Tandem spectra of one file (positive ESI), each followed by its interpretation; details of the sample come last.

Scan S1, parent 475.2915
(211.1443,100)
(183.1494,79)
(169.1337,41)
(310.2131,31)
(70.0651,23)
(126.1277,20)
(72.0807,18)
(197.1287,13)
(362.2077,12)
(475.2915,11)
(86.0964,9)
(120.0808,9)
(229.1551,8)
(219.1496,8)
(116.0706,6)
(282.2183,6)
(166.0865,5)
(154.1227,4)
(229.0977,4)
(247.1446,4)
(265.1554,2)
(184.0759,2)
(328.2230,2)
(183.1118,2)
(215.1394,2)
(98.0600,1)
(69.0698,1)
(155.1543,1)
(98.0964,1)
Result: C25H39N4O5+; most likely C25H38N4O5 as [M+H]+. No structure assigned. Estimated probability 0.94. It comes off at 320 s.
Assigned peaks: 475.2915 C25H39N4O5+ (precursor); 362.2077 C19H28N3O4+; 310.2131 C16H28N3O3+; 282.2183 C15H28N3O2+; 229.1551 C11H21N2O3+; 229.0977 C13H13N2O2+; 219.1496 C13H19N2O+; 211.1443 C11H19N2O2+; 197.1287 C10H17N2O2+; 183.1494 C10H19N2O+; 169.1337 C9H17N2O+; 166.0865 C9H12NO2+; 154.1227 C9H16NO+; 126.1277 C8H16N+; 120.0808 C8H10N+; 116.0706 C5H10NO2+; 86.0964 C5H12N+; 72.0807 C4H10N+; 70.0651 C4H8N+
Chance of each structure for C25H38N4O5 [M+H]+: CC(C)CC(N)C(=O)N1CCCC1C(=O)NC(C(=O)NC(Cc1ccccc1)C(=O)O)C(C)C (in silico), p=0.09; CCC(C)C(N)C(=O)N1CCCC1C(=O)NC(C(=O)NC(Cc1ccccc1)C(=O)O)C(C)C (in silico), p=0.08; something else, p=0.83

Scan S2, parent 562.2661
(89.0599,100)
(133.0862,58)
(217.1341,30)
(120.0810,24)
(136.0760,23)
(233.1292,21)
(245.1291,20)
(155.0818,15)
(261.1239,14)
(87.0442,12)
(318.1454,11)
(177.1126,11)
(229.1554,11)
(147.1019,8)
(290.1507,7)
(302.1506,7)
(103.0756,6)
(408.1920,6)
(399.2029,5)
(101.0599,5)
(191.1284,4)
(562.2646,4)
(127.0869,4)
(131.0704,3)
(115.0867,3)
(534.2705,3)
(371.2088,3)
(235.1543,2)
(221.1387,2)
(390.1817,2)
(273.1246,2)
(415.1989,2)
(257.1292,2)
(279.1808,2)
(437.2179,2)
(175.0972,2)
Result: C30H36N5O6+; most likely C30H35N5O6 as [M+H]+. No structure assigned. Estimated probability 0.99. It comes off at 311 s.
Assigned peaks: 562.2646 C30H36N5O6+ (precursor); 408.1920 C23H26N3O4+; 399.2029 C21H27N4O4+; 318.1454 C16H20N3O4+; 302.1506 C16H20N3O3+; 290.1507 C15H20N3O3+; 261.1239 C14H17N2O3+; 245.1291 C14H17N2O2+; 233.1292 C13H17N2O2+; 229.1554 C11H21N2O3+; 217.1341 C13H17N2O+; 155.0818 C7H11N2O2+; 147.1019 C7H15O3+; 136.0760 C8H10NO+; 120.0810 C8H10N+; 103.0756 C5H11O2+; 101.0599 C5H9O2+; 87.0442 C4H7O2+

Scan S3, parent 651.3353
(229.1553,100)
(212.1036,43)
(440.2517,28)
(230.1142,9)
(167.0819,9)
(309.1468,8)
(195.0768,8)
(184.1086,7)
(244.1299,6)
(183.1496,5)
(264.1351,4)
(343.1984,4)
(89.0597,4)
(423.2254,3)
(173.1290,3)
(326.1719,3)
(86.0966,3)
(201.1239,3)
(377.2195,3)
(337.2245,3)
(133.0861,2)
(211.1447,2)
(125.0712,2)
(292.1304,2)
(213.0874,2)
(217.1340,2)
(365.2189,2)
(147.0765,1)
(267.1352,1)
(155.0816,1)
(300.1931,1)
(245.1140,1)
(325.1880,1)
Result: C30H47N6O10+; most likely C30H46N6O10 as [M+H]+. No structure assigned. Estimated probability 0.96. It comes off at 330 s.
Assigned peaks: 440.2517 C20H34N5O6+; 309.1468 C16H17N6O+; 244.1299 C10H18N3O4+; 230.1142 C9H16N3O4+; 229.1553 C11H21N2O3+; 212.1036 C9H14N3O3+; 195.0768 C9H11N2O3+; 184.1086 C8H14N3O2+; 183.1496 C10H19N2O+; 167.0819 C8H11N2O2+

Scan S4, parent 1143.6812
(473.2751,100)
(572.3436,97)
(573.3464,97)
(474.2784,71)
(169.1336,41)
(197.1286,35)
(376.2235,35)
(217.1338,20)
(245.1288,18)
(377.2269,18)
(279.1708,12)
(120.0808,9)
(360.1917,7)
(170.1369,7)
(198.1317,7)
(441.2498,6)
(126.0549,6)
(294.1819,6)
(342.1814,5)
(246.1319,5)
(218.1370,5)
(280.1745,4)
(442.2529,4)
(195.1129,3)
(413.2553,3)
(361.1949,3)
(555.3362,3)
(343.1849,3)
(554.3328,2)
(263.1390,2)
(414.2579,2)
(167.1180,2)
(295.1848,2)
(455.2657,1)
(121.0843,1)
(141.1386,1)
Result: The ion is C60H91N10O12+. Estimated probability 0.95. It comes off at 309 s.
Assigned peaks: 342.1814 C19H24N3O3+; 294.1819 C15H24N3O3+; 279.1708 C15H23N2O3+; 245.1288 C14H17N2O2+; 217.1338 C13H17N2O+; 197.1286 C10H17N2O2+; 169.1336 C9H17N2O+; 126.0549 C6H8NO2+; 120.0808 C8H10N+

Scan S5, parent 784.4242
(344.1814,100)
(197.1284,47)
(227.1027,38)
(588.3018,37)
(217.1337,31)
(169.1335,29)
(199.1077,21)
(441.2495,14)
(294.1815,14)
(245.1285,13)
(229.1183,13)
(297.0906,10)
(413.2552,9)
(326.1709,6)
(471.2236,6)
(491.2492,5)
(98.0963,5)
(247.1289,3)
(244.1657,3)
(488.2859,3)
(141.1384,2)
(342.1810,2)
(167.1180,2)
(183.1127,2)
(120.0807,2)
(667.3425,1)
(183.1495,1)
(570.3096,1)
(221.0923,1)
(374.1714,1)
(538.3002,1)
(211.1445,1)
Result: C39H58N7O10+; most likely C39H57N7O10 as [M+H]+. No structure assigned. Estimated probability 0.96. It comes off at 314 s.
Assigned peaks: 491.2492 C24H35N4O7+; 344.1814 C15H26N3O6+; 326.1709 C15H24N3O5+; 297.0906 C21H13O2+; 294.1815 C15H24N3O3+; 245.1285 C14H17N2O2+; 229.1183 C10H17N2O4+; 227.1027 C10H15N2O4+; 217.1337 C13H17N2O+; 199.1077 C9H15N2O3+; 197.1284 C10H17N2O2+; 169.1335 C9H17N2O+; 98.0963 C6H12N+
Chance of each structure for C39H57N7O10 [M+H]+: CC(C)C(NC(=O)C(CCC(=O)O)NC(=O)C1CCCN1C(=O)C(Cc1ccccc1)NC(=O)C1CCCN1C(=O)C(NC(=O)C1CCCN1)C(C)C)C(=O)O (in silico), p=0.07; CC(C)C(N)C(=O)N1CCCC1C(=O)N1CCCC1C(=O)NC(Cc1ccccc1)C(=O)N1CCCC1C(=O)NC(CCC(=O)O)C(=O)NC(C(=O)O)C(C)C (in silico), p=0.04; something else, p=0.89

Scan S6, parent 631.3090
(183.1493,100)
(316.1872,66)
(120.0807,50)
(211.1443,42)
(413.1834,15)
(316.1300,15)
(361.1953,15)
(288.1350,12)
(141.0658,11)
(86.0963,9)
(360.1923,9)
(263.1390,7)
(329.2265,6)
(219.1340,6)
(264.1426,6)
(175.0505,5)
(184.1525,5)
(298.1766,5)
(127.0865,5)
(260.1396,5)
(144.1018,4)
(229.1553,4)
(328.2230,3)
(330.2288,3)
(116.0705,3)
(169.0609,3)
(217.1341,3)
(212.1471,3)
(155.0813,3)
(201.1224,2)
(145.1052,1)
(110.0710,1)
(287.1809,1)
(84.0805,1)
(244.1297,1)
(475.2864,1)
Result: C30H43N6O9+; most likely C30H42N6O9 as [M+H]+. No structure assigned. Estimated probability 0.99. It comes off at 315 s.
Assigned peaks: 413.1834 C21H25N4O5+; 360.1923 C19H26N3O4+; 329.2265 C25H29+; 316.1872 C14H26N3O5+; 316.1300 C16H18N3O4+; 298.1766 C14H24N3O4+; 288.1350 C15H18N3O3+; 263.1390 C14H19N2O3+; 260.1396 C14H18N3O2+; 219.1340 C9H19N2O4+; 211.1443 C11H19N2O2+; 183.1493 C10H19N2O+; 175.0505 C9H7N2O2+; 144.1018 C7H14NO2+; 141.0658 C6H9N2O2+; 127.0865 C6H11N2O+; 120.0807 C8H10N+; 86.0963 C5H12N+

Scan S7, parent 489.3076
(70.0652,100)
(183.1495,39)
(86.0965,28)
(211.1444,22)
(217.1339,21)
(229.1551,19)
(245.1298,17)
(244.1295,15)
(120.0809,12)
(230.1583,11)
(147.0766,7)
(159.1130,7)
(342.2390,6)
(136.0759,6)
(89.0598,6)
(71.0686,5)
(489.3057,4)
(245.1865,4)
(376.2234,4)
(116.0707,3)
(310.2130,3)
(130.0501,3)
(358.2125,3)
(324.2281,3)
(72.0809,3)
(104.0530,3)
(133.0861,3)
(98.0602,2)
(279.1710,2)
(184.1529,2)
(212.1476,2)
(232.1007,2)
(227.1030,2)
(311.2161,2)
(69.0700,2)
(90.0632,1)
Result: C26H41N4O5+; most likely C26H40N4O5 as [M+H]+. No structure assigned. Estimated probability 0.96. It comes off at 326 s.
Assigned peaks: 489.3057 C26H41N4O5+ (precursor); 342.2390 C17H32N3O4+; 245.1298 C14H17N2O2+; 244.1295 C10H18N3O4+; 229.1551 C11H21N2O3+; 217.1339 C13H17N2O+; 211.1444 C11H19N2O2+; 183.1495 C10H19N2O+; 159.1130 C7H15N2O2+; 147.0766 C5H11N2O3+; 136.0759 C8H10NO+; 120.0809 C8H10N+; 86.0965 C5H12N+; 70.0652 C4H8N+
Chance of each structure for C26H40N4O5 [M+H]+: CCC(C)C(NC(=O)C(NC(=O)C1CCCN1C(=O)C(N)Cc1ccccc1)C(C)CC)C(=O)O (in silico), p=0.08; CCC(C)C(NC(=O)C1CCCN1C(=O)C(N)Cc1ccccc1)C(=O)NC(CC(C)C)C(=O)O (in silico), p=0.04; CCC(C)C(NC(=O)C(CC(C)C)NC(=O)C1CCCN1C(=O)C(N)Cc1ccccc1)C(=O)O (in silico), p=0.03; something else, p=0.85

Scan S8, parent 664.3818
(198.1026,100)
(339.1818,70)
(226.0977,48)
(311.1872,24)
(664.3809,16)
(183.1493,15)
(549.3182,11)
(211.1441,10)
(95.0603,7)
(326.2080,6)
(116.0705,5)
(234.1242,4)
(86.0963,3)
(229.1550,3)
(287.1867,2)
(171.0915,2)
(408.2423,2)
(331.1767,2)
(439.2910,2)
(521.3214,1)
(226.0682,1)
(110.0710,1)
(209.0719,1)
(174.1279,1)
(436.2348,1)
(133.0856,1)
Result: C35H50N7O6+; most likely C35H49N7O6 as [M+H]+. No structure assigned. Likely class: Carboxylic acids and derivatives. Estimated probability 0.98. It comes off at 328 s.
Assigned peaks: 664.3809 C35H50N7O6+ (precursor); 549.3182 C30H41N6O4+; 311.1872 C18H23N4O+; 226.0977 C13H12N3O+; 211.1441 C11H19N2O2+; 198.1026 C12H12N3+; 183.1493 C10H19N2O+; 116.0705 C5H10NO2+; 95.0603 C5H7N2+

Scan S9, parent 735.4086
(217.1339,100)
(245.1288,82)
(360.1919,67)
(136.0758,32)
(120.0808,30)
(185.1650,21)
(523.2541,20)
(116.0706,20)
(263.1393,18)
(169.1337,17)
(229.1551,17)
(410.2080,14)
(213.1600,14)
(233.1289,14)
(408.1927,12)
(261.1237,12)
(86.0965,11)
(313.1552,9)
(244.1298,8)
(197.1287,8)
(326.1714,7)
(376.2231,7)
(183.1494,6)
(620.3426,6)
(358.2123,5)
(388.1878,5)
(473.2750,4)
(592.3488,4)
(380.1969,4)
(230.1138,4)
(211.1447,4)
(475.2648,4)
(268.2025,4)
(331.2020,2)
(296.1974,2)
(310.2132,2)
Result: C39H55N6O8+; most likely C39H54N6O8 as [M+H]+. No structure assigned. Likely class: Polypeptides. Estimated probability 0.97. It comes off at 321 s.
Assigned peaks: 620.3426 C34H46N5O6+; 592.3488 C33H46N5O5+; 523.2541 C28H35N4O6+; 473.2750 C25H37N4O5+; 410.2080 C23H28N3O4+; 408.1927 C23H26N3O4+; 388.1878 C20H26N3O5+; 376.2231 C20H30N3O4+; 360.1919 C19H26N3O4+; 358.2123 C20H28N3O3+; 326.1714 C15H24N3O5+; 313.1552 C18H21N2O3+; 263.1393 C14H19N2O3+; 261.1237 C14H17N2O3+; 245.1288 C14H17N2O2+; 244.1298 C10H18N3O4+; 233.1289 C13H17N2O2+; 229.1551 C11H21N2O3+; 217.1339 C13H17N2O+; 213.1600 C11H21N2O2+; 197.1287 C10H17N2O2+; 185.1650 C10H21N2O+; 183.1494 C10H19N2O+; 169.1337 C9H17N2O+; 136.0758 C8H10NO+; 120.0808 C8H10N+; 116.0706 C5H10NO2+; 86.0965 C5H12N+
Chance of each structure for C39H54N6O8 [M+H]+: CC(C)CC(N)C(=O)NC(C(=O)NC(Cc1ccc(O)cc1)C(=O)N1CCCC1C(=O)NC(Cc1ccccc1)C(=O)N1CCCC1C(=O)O)C(C)C, p=0.51; something else, p=0.49

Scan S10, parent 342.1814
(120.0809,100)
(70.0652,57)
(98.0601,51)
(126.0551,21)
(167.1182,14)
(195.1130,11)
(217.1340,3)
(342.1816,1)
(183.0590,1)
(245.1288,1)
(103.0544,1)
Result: The ion is C19H24N3O3+. Estimated probability 0.99. It comes off at 330 s.
Assigned peaks: 342.1816 C19H24N3O3+ (precursor); 195.1130 C10H15N2O2+; 167.1182 C9H15N2O+; 126.0551 C6H8NO2+; 120.0809 C8H10N+; 98.0601 C5H8NO+; 70.0652 C4H8N+

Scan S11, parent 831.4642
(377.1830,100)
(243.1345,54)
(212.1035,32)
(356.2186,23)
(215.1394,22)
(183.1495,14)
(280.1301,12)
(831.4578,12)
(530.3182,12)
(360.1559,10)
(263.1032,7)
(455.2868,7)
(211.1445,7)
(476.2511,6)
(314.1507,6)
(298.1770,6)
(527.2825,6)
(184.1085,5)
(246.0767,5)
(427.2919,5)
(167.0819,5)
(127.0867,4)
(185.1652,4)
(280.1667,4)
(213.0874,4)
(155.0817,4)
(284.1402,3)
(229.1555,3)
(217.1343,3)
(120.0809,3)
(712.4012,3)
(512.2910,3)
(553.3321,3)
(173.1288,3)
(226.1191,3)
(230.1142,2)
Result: C40H63N8O11+; most likely C40H62N8O11 as [M+H]+. No structure assigned. Estimated probability 0.98. It comes off at 321 s.
Assigned peaks: 831.4578 C40H63N8O11+ (precursor); 530.3182 C24H44N5O8+; 527.2825 C23H39N6O8+; 314.1507 C17H20N3O3+; 215.1394 C10H19N2O3+; 212.1035 C9H14N3O3+; 211.1445 C11H19N2O2+; 184.1085 C8H14N3O2+; 183.1495 C10H19N2O+; 167.0819 C8H11N2O2+; 127.0867 C6H11N2O+

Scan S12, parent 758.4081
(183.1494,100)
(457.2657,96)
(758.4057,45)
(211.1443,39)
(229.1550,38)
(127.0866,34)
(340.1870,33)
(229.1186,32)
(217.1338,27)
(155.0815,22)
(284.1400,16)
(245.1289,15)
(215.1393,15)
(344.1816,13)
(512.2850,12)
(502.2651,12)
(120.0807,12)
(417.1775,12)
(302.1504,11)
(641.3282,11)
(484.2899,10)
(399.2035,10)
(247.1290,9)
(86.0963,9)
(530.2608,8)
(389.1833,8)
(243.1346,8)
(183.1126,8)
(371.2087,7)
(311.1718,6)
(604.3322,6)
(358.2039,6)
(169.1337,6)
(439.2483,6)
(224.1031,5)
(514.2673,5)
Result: C37H56N7O10+; most likely C37H55N7O10 as [M+H]+. No structure assigned. Estimated probability 0.92. It comes off at 319 s.
Assigned peaks: 758.4057 C37H56N7O10+ (precursor); 641.3282 C32H45N6O8+; 530.2608 C26H36N5O7+; 457.2657 C21H37N4O7+; 439.2483 C27H35O5+; 389.1833 C19H25N4O5+; 371.2087 C20H27N4O3+; 311.1718 C14H23N4O4+; 302.1504 C16H20N3O3+; 284.1400 C16H18N3O2+; 247.1290 C10H19N2O5+; 245.1289 C14H17N2O2+; 229.1550 C11H21N2O3+; 229.1186 C10H17N2O4+; 224.1031 C10H14N3O3+; 217.1338 C13H17N2O+; 215.1393 C10H19N2O3+; 211.1443 C11H19N2O2+; 183.1494 C10H19N2O+; 183.1126 C9H15N2O2+; 169.1337 C9H17N2O+; 155.0815 C7H11N2O2+; 127.0866 C6H11N2O+; 120.0807 C8H10N+; 86.0963 C5H12N+

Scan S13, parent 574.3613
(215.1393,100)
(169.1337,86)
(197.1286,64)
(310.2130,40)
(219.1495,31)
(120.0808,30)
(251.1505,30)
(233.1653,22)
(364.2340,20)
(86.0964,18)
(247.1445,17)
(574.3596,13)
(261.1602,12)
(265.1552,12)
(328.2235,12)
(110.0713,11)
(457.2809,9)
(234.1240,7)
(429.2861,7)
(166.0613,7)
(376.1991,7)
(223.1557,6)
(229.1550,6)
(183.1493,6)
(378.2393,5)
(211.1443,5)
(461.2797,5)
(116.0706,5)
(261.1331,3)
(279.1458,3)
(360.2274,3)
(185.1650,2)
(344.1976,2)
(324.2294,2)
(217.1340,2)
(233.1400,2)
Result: C30H48N5O6+; most likely C30H47N5O6 as [M+H]+. No structure assigned. Estimated probability 0.96. It comes off at 327 s.
Assigned peaks: 574.3596 C30H48N5O6+ (precursor); 461.2797 C29H37N2O3+; 457.2809 C25H37N4O4+; 429.2861 C24H37N4O3+; 378.2393 C20H32N3O4+; 376.1991 C18H26N5O4+; 364.2340 C18H30N5O3+; 328.2235 C16H30N3O4+; 310.2130 C16H28N3O3+; 265.1552 C14H21N2O3+; 261.1602 C15H21N2O2+; 251.1505 C12H19N4O2+; 247.1445 C14H19N2O2+; 234.1240 C12H16N3O2+; 233.1653 C14H21N2O+; 229.1550 C11H21N2O3+; 223.1557 C11H19N4O+; 219.1495 C13H19N2O+; 215.1393 C10H19N2O3+; 211.1443 C11H19N2O2+; 197.1286 C10H17N2O2+; 183.1493 C10H19N2O+; 169.1337 C9H17N2O+; 166.0613 C7H8N3O2+; 120.0808 C8H10N+; 116.0706 C5H10NO2+; 110.0713 C5H8N3+; 86.0964 C5H12N+

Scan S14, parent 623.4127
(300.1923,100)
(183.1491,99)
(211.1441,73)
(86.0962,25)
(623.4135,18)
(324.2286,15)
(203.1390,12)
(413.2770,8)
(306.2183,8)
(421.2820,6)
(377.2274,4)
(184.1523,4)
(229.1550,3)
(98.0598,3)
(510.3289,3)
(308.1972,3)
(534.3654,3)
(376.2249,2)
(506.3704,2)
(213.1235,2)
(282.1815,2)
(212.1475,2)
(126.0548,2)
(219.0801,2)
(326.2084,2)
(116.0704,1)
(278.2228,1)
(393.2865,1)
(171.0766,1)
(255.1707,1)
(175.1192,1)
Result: C31H55N6O7+; most likely C31H54N6O7 as [M+H]+. No structure assigned. Estimated probability 0.93. It comes off at 312 s.
Assigned peaks: 623.4135 C31H55N6O7+ (precursor); 421.2820 C22H37N4O4+; 413.2770 C20H37N4O5+; 324.2286 C17H30N3O3+; 306.2183 C17H28N3O2+; 300.1923 C14H26N3O4+; 211.1441 C11H19N2O2+; 203.1390 C9H19N2O3+; 183.1491 C10H19N2O+; 86.0962 C5H12N+

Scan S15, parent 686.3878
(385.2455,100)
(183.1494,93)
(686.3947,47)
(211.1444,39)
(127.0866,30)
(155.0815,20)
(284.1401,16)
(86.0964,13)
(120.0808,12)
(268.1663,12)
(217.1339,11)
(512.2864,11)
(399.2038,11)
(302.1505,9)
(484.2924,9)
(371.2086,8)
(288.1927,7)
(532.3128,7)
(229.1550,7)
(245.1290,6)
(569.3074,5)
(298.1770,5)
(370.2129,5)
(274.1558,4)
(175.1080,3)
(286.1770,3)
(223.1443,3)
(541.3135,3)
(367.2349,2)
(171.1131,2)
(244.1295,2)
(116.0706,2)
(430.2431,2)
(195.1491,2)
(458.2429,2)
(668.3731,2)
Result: C34H52N7O8+; most likely C34H51N7O8 as [M+H]+. No structure assigned. Estimated probability 0.99. It comes off at 308 s.
Assigned peaks: 686.3947 C34H52N7O8+ (precursor); 569.3074 C29H41N6O6+; 532.3128 C27H42N5O6+; 512.2864 C27H38N5O5+; 399.2038 C21H27N4O4+; 385.2455 C18H33N4O5+; 371.2086 C20H27N4O3+; 370.2129 C21H28N3O3+; 302.1505 C16H20N3O3+; 284.1401 C16H18N3O2+; 268.1663 C13H22N3O3+; 245.1290 C14H17N2O2+; 229.1550 C11H21N2O3+; 217.1339 C13H17N2O+; 211.1444 C11H19N2O2+; 183.1494 C10H19N2O+; 155.0815 C7H11N2O2+; 127.0866 C6H11N2O+; 120.0808 C8H10N+; 86.0964 C5H12N+

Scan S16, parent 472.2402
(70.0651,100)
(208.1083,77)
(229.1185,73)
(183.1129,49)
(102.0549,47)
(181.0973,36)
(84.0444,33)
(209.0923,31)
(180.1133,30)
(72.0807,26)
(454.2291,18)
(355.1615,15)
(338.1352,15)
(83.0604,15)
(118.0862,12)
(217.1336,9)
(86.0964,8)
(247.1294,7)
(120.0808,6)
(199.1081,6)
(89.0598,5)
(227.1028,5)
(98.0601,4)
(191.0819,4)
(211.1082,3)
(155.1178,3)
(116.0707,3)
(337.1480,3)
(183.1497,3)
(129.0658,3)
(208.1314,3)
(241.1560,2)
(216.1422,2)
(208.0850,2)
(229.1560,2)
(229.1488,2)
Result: C20H34N5O8+; most likely C20H33N5O8 as [M+H]+. No structure assigned. Estimated probability 0.98. It comes off at 329 s.
Assigned peaks: 454.2291 C20H32N5O7+; 355.1615 C15H23N4O6+; 338.1352 C15H20N3O6+; 247.1294 C10H19N2O5+; 229.1185 C10H17N2O4+; 227.1028 C10H15N2O4+; 217.1336 C13H17N2O+; 209.0923 C10H13N2O3+; 208.1083 C10H14N3O2+; 199.1081 C9H15N2O3+; 183.1129 C9H15N2O2+; 181.0973 C9H13N2O2+; 180.1133 C9H14N3O+; 120.0808 C8H10N+; 118.0862 C5H12NO2+; 102.0549 C4H8NO2+; 89.0598 C4H9O2+; 86.0964 C5H12N+; 84.0444 C4H6NO+; 83.0604 C4H7N2+; 72.0807 C4H10N+; 70.0651 C4H8N+
Chance of each structure for C20H33N5O8 [M+H]+: CC(C)C(NC(=O)C(CCC(=O)O)NC(=O)C1CCCN1C(=O)C(N)CCC(N)=O)C(=O)O (in silico), p=0.12; something else, p=0.88

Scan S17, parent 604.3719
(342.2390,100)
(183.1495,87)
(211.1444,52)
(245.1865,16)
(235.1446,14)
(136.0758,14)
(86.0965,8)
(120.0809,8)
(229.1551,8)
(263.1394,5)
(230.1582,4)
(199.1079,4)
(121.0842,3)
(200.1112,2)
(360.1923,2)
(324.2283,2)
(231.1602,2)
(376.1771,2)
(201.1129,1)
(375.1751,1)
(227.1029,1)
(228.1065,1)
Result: C31H50N5O7+; most likely C31H49N5O7 as [M+H]+. No structure assigned. Estimated probability 0.90. It comes off at 311 s.
Assigned peaks: 342.2390 C17H32N3O4+; 263.1394 C14H19N2O3+; 245.1865 C12H25N2O3+; 235.1446 C13H19N2O2+; 229.1551 C11H21N2O3+; 211.1444 C11H19N2O2+; 183.1495 C10H19N2O+; 136.0758 C8H10NO+; 120.0809 C8H10N+; 86.0965 C5H12N+

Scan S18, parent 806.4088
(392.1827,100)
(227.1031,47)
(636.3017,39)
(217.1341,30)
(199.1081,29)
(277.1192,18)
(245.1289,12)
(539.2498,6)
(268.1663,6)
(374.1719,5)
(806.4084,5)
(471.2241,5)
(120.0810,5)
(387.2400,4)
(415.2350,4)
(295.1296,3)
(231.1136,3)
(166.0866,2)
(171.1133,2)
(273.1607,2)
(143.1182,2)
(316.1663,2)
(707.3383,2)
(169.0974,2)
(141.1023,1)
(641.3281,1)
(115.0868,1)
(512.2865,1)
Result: C41H56N7O10+; most likely C41H55N7O10 as [M+H]+. No structure assigned. Estimated probability 0.99. It comes off at 323 s.
Assigned peaks: 806.4084 C41H56N7O10+ (precursor); 539.2498 C28H35N4O7+; 415.2350 C22H31N4O4+; 387.2400 C21H31N4O3+; 268.1663 C13H22N3O3+; 245.1289 C14H17N2O2+; 217.1341 C13H17N2O+; 199.1081 C9H15N2O3+; 120.0810 C8H10N+

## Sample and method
Sample origin: Escherichia coli
MS platform: Orbitrap ID-X
Sample metadata: method: Orbitrap ID-X LC-MS/MS; extract: XAD resin; medium: LB
Project: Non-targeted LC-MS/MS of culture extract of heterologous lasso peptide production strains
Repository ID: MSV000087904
